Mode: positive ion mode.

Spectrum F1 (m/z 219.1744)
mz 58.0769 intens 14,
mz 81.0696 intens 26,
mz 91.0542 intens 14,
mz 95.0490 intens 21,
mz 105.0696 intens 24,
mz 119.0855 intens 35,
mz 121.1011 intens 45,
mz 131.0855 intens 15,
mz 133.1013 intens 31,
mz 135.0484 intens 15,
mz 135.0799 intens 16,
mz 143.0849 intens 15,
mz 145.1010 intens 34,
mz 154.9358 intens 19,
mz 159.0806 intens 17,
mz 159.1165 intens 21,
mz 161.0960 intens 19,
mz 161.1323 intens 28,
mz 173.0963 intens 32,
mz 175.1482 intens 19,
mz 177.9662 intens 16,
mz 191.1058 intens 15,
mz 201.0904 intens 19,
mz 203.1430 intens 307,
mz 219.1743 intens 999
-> The ion is C15H23O+. Likely class: Benzene and substituted derivatives. Confidence 1.00. tR 1.9 min.
Fragment ions: 81.0696 = C6H9+ | 91.0542 = C7H7+ | 95.0490 = C6H7O+ | 105.0696 = C8H9+ | 119.0855 = C9H11+ | 121.1011 = C9H13+ | 131.0855 = C10H11+ | 133.1013 = C10H13+ | 135.0799 = C9H11O+ | 145.1010 = C11H13+ | 159.1165 = C12H15+ | 161.0960 = C11H13O+ | 161.1323 = C12H17+ | 175.1482 = C13H19+ | 203.1430 = C14H19O+ | 219.1743 = C15H23O+ precursor

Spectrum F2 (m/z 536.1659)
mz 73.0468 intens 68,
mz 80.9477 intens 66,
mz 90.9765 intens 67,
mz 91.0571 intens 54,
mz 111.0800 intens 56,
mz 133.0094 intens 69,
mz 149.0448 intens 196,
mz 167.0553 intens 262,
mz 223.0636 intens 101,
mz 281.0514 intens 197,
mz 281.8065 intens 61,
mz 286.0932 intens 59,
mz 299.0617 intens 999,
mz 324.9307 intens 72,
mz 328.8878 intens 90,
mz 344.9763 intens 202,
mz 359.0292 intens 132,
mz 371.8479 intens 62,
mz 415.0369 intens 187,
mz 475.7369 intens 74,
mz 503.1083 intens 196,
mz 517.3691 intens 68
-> Not annotated. tR 2.2 min.

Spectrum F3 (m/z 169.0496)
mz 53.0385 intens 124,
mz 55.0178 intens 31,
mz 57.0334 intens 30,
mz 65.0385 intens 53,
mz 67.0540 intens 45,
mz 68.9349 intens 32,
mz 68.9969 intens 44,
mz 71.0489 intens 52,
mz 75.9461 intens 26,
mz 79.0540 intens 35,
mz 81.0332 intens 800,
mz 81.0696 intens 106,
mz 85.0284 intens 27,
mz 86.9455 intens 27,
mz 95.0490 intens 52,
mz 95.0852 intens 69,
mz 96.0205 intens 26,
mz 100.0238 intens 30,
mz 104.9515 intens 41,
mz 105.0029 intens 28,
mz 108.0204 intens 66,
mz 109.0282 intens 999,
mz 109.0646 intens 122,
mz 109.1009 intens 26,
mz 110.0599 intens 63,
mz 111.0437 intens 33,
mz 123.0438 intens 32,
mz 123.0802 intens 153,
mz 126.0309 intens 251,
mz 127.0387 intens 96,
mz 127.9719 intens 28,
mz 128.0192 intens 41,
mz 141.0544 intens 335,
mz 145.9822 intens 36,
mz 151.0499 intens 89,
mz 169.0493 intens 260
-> Ion C8H9O4+, likely [M+H]+ of C8H8O4; structure open. Confidence 0.92. tR 2.7 min.
Possible structures for C8H8O4 [M+H]+ (probability): 5-Hydroxyvanillin, COc1cc(C=O)cc(O)c1O: 22% | not listed: 78%
Fragment ions: 53.0385 = C4H5+ | 65.0385 = C5H5+ | 67.0540 = C5H7+ | 68.9969 = C3HO2+ | 71.0489 = C4H7O+ | 81.0332 = C5H5O+ | 81.0696 = C6H9+ | 95.0490 = C6H7O+ | 109.0282 = C6H5O2+ | 126.0309 = C6H6O3+• | 127.0387 = C6H7O3+ | 141.0544 = C7H9O3+ | 169.0493 = C8H9O4+ precursor

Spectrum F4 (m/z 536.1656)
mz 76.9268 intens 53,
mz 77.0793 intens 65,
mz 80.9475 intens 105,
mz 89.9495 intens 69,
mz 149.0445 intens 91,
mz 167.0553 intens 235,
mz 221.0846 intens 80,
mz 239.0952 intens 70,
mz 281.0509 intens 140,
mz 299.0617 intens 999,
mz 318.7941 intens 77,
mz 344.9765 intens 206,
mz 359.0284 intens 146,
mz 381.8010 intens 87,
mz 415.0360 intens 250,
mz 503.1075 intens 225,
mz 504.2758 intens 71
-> Unknown. tR 2.9 min.

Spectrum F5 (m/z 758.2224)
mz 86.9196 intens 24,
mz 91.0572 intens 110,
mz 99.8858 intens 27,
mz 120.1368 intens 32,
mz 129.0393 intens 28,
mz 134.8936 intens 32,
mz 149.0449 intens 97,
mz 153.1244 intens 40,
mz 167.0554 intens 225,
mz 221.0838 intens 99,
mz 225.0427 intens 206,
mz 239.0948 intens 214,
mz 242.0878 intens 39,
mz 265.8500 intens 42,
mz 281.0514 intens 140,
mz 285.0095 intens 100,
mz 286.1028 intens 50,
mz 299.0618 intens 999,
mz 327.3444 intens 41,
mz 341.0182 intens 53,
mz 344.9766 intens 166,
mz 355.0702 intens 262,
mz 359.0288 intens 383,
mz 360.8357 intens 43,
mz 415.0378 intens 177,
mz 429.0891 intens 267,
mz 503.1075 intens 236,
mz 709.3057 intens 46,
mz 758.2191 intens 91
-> Unassigned. tR 3.6 min.

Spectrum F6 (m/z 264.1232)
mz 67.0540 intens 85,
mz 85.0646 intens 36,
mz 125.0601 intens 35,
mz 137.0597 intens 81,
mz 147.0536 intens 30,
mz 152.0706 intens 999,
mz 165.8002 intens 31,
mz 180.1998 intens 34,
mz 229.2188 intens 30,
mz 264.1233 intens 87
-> The ion is C14H18NO4+. Confidence 0.99. tR 3.9 min.
Fragment ions: 67.0540 = C5H7+ | 137.0597 = C8H9O2+ | 152.0706 = C8H10NO2+ | 264.1233 = C14H18NO4+ precursor

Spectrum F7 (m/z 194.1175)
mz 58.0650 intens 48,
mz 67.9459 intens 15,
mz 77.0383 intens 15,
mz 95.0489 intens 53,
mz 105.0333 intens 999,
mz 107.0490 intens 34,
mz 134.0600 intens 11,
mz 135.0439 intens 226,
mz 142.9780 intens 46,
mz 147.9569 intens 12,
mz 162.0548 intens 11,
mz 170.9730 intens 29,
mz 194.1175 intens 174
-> The ion is C11H16NO2+. Confidence 0.99. tR 4.4 min.
Fragment ions: 58.0650 = C3H8N+ | 95.0489 = C6H7O+ | 105.0333 = C7H5O+ | 135.0439 = C8H7O2+ | 194.1175 = C11H16NO2+ precursor

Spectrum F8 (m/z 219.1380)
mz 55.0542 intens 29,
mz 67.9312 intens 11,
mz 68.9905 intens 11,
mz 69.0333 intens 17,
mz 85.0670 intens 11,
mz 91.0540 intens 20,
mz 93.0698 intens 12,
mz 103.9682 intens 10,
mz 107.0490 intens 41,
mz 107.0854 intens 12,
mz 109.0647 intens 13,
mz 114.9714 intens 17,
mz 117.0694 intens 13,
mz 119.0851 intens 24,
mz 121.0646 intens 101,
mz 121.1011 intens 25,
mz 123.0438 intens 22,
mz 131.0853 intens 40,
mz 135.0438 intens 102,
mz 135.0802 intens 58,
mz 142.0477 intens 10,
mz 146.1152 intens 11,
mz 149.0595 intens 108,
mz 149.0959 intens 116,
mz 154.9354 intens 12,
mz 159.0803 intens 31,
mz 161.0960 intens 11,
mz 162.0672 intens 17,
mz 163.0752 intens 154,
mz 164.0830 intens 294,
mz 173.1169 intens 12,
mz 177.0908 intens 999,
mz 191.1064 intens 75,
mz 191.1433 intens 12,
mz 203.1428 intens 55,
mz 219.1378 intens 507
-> The ion is C14H19O2+. Confidence 0.99. tR 4.9 min.
Possible structures for C14H18O2 [M+H]+ (probability): 2,2,7,7-tetramethyl-3,6-dihydrofuro[3,2-g][1]benzofuran, CC1(C)Cc2ccc3c(c2O1)OC(C)(C)C3: 12% | 3,8-dimethyl-2,3,4,7,8,9-hexahydropyrano[2,3-g]chromene, CC1COc2cc3c(cc2C1)OCC(C)C3: 5% | 2,2-dimethyl-7-(2-methylprop-2-enoxy)-3H-1-benzofuran, C=C(C)COc1cccc2c1OC(C)(C)C2: 4% | not listed: 79%
Fragment ions: 107.0490 = C7H7O+ | 121.0646 = C8H9O+ | 135.0438 = C8H7O2+ | 135.0802 = C9H11O+ | 149.0595 = C9H9O2+ | 149.0959 = C10H13O+ | 163.0752 = C10H11O2+ | 164.0830 = C10H12O2+• | 177.0908 = C11H13O2+ | 191.1064 = C12H15O2+ | 219.1378 = C14H19O2+ precursor

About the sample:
Instrument: Orbitrap Fusion Lumos
Sample: method: positive mode, MS2, Orbitrap Fusion Lumos; run type: pooled QC
Data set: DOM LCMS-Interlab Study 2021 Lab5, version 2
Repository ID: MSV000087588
